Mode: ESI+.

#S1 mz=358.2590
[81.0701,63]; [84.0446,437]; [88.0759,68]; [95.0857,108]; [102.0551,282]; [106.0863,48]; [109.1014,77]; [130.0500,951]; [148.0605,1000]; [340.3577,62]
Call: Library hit: CCCCCCCCCCCCCC(=O)NC(CCC(=O)O)C(=O)O; C19H35NO5; [M+H]+. The spectrum does not place double bonds or branches. Observed at 10.1 min.
Annotated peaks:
  148.0605 C5H10NO4+
  130.0500 C5H8NO3+
  109.1014 C8H13+
  102.0551 C4H8NO2+
  95.0857 C7H11+
  84.0446 C4H6NO+
  81.0701 C6H9+

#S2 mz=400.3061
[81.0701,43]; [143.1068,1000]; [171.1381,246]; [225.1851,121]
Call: Composition C22H42NO5+; not identified further. Confidence 0.90. Observed at 10.2 min.
Annotated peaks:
  225.1851 C14H25O2+
  171.1381 C10H19O2+
  143.1068 C8H15O2+
  81.0701 C6H9+

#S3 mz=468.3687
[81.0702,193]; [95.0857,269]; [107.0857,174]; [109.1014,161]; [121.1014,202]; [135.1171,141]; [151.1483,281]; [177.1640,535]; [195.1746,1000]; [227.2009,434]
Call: Composition C27H50NO5+; not identified further. Confidence 0.91. Observed at 10.6 min.
Annotated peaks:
  227.2009 C14H27O2+
  195.1746 C13H23O+
  177.1640 C13H21+
  151.1483 C11H19+
  135.1171 C10H15+
  109.1014 C8H13+
  107.0857 C8H11+
  95.0857 C7H11+
  81.0702 C6H9+

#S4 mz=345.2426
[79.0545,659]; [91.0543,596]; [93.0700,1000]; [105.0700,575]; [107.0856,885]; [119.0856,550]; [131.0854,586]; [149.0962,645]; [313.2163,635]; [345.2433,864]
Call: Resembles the [M+H]+ spectrum of 4-Androsten-11beta-ol-3,17-dione (CC12CC(O)C3C(CCC4=CC(=O)CCC43C)C1CCC2=O, m/z 303.1955); the precursor differs by +C3H6. (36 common, 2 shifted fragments) That gives C22H32O3 ([M+H]+). The scaffold is a hypothesis. Observed at 10.8 min.
Annotated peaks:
  345.2433 C22H33O3+ precursor
  149.0962 C10H13O+
  131.0854 C10H11+
  119.0856 C9H11+
  107.0856 C8H11+
  105.0700 C8H9+
  93.0700 C7H9+
  91.0543 C7H7+
  79.0545 C6H7+

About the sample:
Source given for the study: Ocean Environmental Samples
MS platform: Q Exactive
Method: Q Exactive
Dataset: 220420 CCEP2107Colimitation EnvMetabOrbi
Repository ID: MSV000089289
